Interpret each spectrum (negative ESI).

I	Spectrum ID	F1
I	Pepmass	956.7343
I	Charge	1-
    281.2489;999 C18H33O2-
    882.6968;868 C51H97NO8P- (C3H6O2 lost)
    393.3759;596
    78.9580;229 O3P-
    391.3584;211 C26H47O2-
    255.2340;208
    419.3867;180
    283.2656;126
    882.3100;86
    168.0422;86 C4H11NO4P-
    716.6854;84
    118.8633;70
    111.0516;70
//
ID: Ion C54H103NO10P-, likely [M+CH3COO]- of C52H100NO8P; structure open. Likely class: Glycerophospholipids. tR 8.4 min. Collision energy 40.

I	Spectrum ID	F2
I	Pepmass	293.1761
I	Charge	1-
    221.1542;999 C14H21O2- (C3H4O2 lost)
    236.1049;715 C13H16O4-•
    220.1463;589 C14H20O2-•
    293.1767;429 C17H25O4- (precursor)
    193.1592;415 C13H21O-
    136.0881;188
    192.1149;180 C12H16O2-•
    96.9588;136
    249.1857;135 C16H25O2- (CO2 lost)
    71.0128;85 C3H3O2-
    205.1235;69 C13H17O2- (C4H8O2 lost)
    177.0906;54
    236.1298;45
    221.1296;36
    218.0956;33
    182.9463;31
    248.2984;29
    80.8716;29
    181.7793;24
    221.1340;22
//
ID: The ion is best explained as C17H25O4-. tR 8.2 min. Collision energy 40.

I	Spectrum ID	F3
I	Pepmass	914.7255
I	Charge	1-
    840.6866;999 C49H95NO7P- (C3H6O2 lost)
    391.3588;882
    365.3430;610 C24H45O2-
    301.7841;574
    281.2494;309
    78.9580;229 O3P-
    363.3254;154 C24H43O2-
    508.1025;154
    428.7881;134
//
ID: Ion C52H101NO9P-, likely [M+CH3COO]- of C50H98NO7P; structure open. Likely class: Glycerophospholipids. tR 8.2 min. Collision energy 40.

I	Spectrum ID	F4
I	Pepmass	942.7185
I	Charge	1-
    281.2487;999 C18H33O2-
    882.6979;813
    393.3737;580 C26H49O2-
    301.8068;210
    78.9582;180 O3P-
    419.3916;100
    819.3572;61
    384.3113;60 C22H42NO4-
    461.7141;59
    654.4544;53
    363.0208;48
//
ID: [M+HCOO]- of PC 18:1_26:1, C52H100NO8P (rule-based lipid annotation). tR 8.4 min. Collision energy 40.

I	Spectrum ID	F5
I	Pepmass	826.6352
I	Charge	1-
    279.2336;999
    253.2169;974 C16H29O2-
    281.2486;474 C18H33O2-
    367.3563;417 C24H47O2-
    826.6389;353 C47H89NO8P- (precursor)
    393.3730;334 C26H49O2-
    78.9579;261
    365.3422;149 C24H45O2-
    301.7825;127
    140.0102;107
    61.9871;102
    151.0383;71
//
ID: PE 42:2, C47H90NO8P, [M-H]-; phosphatidylethanolamine by its class-specific fragments. tR 8.2 min. Collision energy 40.

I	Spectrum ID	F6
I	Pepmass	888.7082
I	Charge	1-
    281.2488;999 C18H33O2-
    814.6746;812
    337.3112;590 C22H41O2-
    365.3412;257 C24H45O2-
    78.9580;253 O3P-
    301.7957;177
    61.9871;175
    746.3712;65
    628.9531;63
    76.9870;62 CHO4-
    314.8763;61
    128.8694;56
    97.0922;54
    399.4829;54
    210.0979;51 C7H16NO6-
//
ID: Composition C50H99NO9P-; not identified further. Likely class: Glycerophospholipids. tR 8.2 min. Collision energy 40.

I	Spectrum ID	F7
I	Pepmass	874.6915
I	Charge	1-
    281.2487;999 C18H33O2-
    814.6694;884 C47H93NO7P- (C2H4O2 lost)
    337.3112;616 C22H41O2-
    78.9580;363 O3P-
    301.8032;344
    365.3434;193
    112.9841;138
    61.9874;136
    132.8526;130
    68.9945;120
    131.8513;119
    530.1609;95
//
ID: Composition C49H97NO9P-; not identified further. Likely class: Glycerophospholipids. tR 8.3 min. Collision energy 40.

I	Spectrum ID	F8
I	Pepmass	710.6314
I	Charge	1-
    664.6254;999 C42H82NO4- (CH2O2 lost)
    337.3475;191 C23H45O-
    61.9873;66
    237.2233;62
    301.7797;59
    408.3851;54 C26H50NO2-
    365.3446;44
    664.4948;35
    266.2488;34
    75.0076;32
//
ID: Composition C43H84NO6-; not identified further. Likely class: Organooxygen compounds. tR 8.4 min. Collision energy 40.

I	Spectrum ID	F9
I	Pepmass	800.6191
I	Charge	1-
    253.2171;999 C16H29O2-
    367.3573;305 C24H47O2-
    800.6187;194 C45H87NO8P- (precursor)
    78.9579;118
    140.0106;45 C2H7NO4P-
    564.4058;33
    196.0385;30
    253.1862;28
    281.2488;21
//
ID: PE 16:1_24:0, C45H88NO8P, [M-H]-; phosphatidylethanolamine by its class-specific fragments. Double-bond positions are not determined. tR 8.2 min. Collision energy 40.

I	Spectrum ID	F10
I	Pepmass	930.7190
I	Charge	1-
    281.2485;999 C18H33O2-
    856.6827;942
    253.2178;666 C16H29O2-
    367.3579;337 C24H47O2-
    78.9578;191
    395.3901;177 C26H51O2-
    255.2329;114 C16H31O2-
    393.3734;97 C26H49O2-
    168.0430;83 C4H11NO4P-
    301.7758;67
    301.8093;61
    365.3438;53
    813.6554;41 C44H94O10P-
    303.7928;41
    166.8187;40
    240.2017;40
    107.1383;39
//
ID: Lipid: PC 42:1 (C50H98NO8P, [M+CH3COO]-). tR 8.5 min. Collision energy 40.

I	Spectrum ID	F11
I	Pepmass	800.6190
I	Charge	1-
    253.2171;999 C16H29O2-
    367.3576;339 C24H47O2-
    800.6201;152 C45H87NO8P- (precursor)
    78.9578;114
    281.2476;63 C18H33O2-
    140.0108;55 C2H7NO4P-
    196.0376;45 C5H11NO5P-
    564.4043;30
    339.3279;30
    301.7953;26
//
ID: Head-group and chain ions give phosphatidylethanolamine: PE 16:1_24:0, C45H88NO8P, [M-H]-. Chain lengths come from the fragments; sn-positions and double-bond positions are open. tR 8.1 min. Collision energy 40.

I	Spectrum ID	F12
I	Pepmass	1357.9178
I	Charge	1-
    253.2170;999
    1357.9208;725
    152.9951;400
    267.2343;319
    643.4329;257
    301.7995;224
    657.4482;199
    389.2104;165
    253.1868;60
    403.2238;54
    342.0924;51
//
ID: Unassigned. tR 8.5 min. Collision energy 40.

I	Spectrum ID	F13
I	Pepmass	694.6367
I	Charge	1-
    634.6148;999 C41H80NO3- (C2H4O2 lost)
    59.0125;742
    378.3737;252 C25H48NO-
    301.7932;129
    237.2220;99 C16H29O-
    335.3323;80 C23H43O-
    61.9872;51
    648.6262;48
    223.2069;36
    504.7362;34
    266.1112;34
    392.3897;33
    94.0605;32
    165.8954;31
    225.9975;30
//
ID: Composition C43H84NO5-; not identified further. Likely class: Sphingolipids. tR 8.3 min. Collision energy 40.

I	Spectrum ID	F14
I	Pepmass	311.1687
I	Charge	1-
    311.1685;999 C17H27O3S- (precursor)
    183.0113;411 C8H7O3S-
    301.7973;50
    184.0199;24
//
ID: Ion C17H27O3S-, likely [M-H]- of C17H28O3S; structure open. Likely class: Benzene and substituted derivatives. tR 8.5 min. Collision energy 40.
Possible structures for C17H28O3S [M-H]- (probability): 4-undecan-3-ylbenzenesulfonic acid, CCCCCCCCC(CC)c1ccc(S(=O)(=O)O)cc1 (13%); 4-undecan-6-ylbenzenesulfonic acid, CCCCCC(CCCCC)c1ccc(S(=O)(=O)O)cc1 (11%); C11-LAS, CCCCCCC(CCCC)c1ccc(S(=O)(=O)O)cc1 (7%); 4-undecan-2-ylbenzenesulfonic acid, CCCCCCCCCC(C)c1ccc(S(=O)(=O)O)cc1 (7%); not listed (62%)

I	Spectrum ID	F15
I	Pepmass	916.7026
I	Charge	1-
    856.6808;999 C49H95NO8P- (C2H4O2 lost)
    255.2328;807 C16H31O2-
    393.3742;694 C26H49O2-
    281.2486;369 C18H33O2-
    365.3415;356 C24H45O2-
    367.3567;213 C24H47O2-
    78.9581;210 O3P-
    301.7793;170
    69.0973;86
    170.7896;78
    119.8809;76
//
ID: Level 3: PC 16:0_26:1 | C50H98NO8P | [M+HCOO]-. Double-bond positions are not determined. tR 8.4 min. Collision energy 40.

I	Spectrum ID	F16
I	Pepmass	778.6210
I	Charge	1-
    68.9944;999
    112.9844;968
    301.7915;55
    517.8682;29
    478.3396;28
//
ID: Unknown. tR 8.4 min. Collision energy 40.

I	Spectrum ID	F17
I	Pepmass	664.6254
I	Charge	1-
    664.6254;999 C42H82NO4- (precursor)
    337.3477;227 C23H45O-
    365.3422;62 C24H45O2-
    383.3521;42 C24H47O3-
    266.2487;40 C17H32NO-
    237.2228;34 C16H29O-
    301.7917;33
    239.2381;30 C16H31O-
    646.6227;29
    298.2734;28
    408.3846;26 C26H50NO2-
    335.3293;20
    168.0814;19
    176.0288;18
//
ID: Composition C42H82NO4-; not identified further. tR 8.3 min. Collision energy 40.

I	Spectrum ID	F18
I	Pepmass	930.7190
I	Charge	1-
    255.2329;999 C16H31O2-
    393.3742;740 C26H49O2-
    856.6818;672
    265.1472;150 C18H19NO-•
    78.9580;122 O3P-
    301.7981;101
    96.9587;92
    365.3421;77 C24H45O2-
    299.7367;63
    168.0414;55
    349.9344;50
    92.8658;42
//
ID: Fragments are those of a phosphatidylcholine. Mass fits PC 16:0_26:1, C50H98NO8P, as [M+CH3COO]-. tR 8.3 min. Collision energy 40.

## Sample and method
Species: Homo sapiens; Rickettsia parkeri
Acquired on: Thermo Q Exactive HF hybrid Orbitrap
Strain: A549
Treatment: Rickettsia parkeri infection
Time: 4 days
Material: A549 cells
Data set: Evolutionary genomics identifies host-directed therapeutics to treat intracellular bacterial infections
